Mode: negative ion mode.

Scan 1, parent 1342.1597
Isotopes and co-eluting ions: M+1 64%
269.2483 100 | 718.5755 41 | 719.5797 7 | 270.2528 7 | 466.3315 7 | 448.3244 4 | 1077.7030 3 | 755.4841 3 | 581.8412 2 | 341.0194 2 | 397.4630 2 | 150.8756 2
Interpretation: Unknown. tR 1033 s. Energy setting: 30.

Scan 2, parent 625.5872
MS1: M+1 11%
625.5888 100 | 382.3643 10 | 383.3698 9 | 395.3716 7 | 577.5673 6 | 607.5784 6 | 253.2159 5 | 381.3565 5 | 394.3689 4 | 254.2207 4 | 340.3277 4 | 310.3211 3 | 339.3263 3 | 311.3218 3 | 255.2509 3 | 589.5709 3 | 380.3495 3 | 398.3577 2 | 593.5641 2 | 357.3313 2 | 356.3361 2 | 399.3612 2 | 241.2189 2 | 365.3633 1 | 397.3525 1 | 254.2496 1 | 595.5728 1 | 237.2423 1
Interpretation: No annotation. tR 1033 s. Energy setting: 30.

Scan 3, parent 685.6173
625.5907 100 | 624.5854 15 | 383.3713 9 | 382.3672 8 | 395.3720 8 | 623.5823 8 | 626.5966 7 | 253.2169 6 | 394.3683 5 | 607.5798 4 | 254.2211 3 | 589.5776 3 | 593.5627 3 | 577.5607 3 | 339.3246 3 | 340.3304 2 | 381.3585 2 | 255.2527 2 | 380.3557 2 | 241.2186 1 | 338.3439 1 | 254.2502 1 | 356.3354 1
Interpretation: No annotation. tR 1033 s. Energy setting: 30.

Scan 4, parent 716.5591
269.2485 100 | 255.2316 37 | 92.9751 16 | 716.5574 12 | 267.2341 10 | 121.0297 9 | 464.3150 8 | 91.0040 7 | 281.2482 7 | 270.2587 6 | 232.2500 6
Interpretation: Unknown. tR 1032 s. Energy setting: 30.

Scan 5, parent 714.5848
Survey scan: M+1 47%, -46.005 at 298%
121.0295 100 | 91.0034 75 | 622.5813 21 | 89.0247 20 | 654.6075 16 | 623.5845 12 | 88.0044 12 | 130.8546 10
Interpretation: Unassigned. tR 1033 s. Energy setting: 30.

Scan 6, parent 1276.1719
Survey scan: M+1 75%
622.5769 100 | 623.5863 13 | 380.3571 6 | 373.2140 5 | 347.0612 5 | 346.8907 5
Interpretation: Unassigned. tR 1033 s. Energy setting: 30.

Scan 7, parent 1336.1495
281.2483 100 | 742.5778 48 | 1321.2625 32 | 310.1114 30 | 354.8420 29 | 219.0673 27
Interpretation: No annotation. tR 1034 s. Energy setting: 30.

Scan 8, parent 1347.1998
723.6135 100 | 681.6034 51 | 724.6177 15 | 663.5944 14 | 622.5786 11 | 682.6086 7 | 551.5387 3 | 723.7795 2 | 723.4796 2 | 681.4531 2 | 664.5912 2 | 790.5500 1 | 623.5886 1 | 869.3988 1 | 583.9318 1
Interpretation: Unknown. tR 1034 s. Energy setting: 30.

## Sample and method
Organism or sample type: Caenorhabditis elegans
Mass spectrometer: Thermo Orbitrap ID-X Tribrid
This injection: medium: NGM plates with OP50, 51 mM NaCl; method: negative mode lipidomics, C18; material: whole worms (day 1 adults); genotype: wild type; time: day 1 adult; chromatography: Reversed phase; Thermo Accucore Vanquish C18+ UHPLC (100 x 2.1mm, 1.5um)
Data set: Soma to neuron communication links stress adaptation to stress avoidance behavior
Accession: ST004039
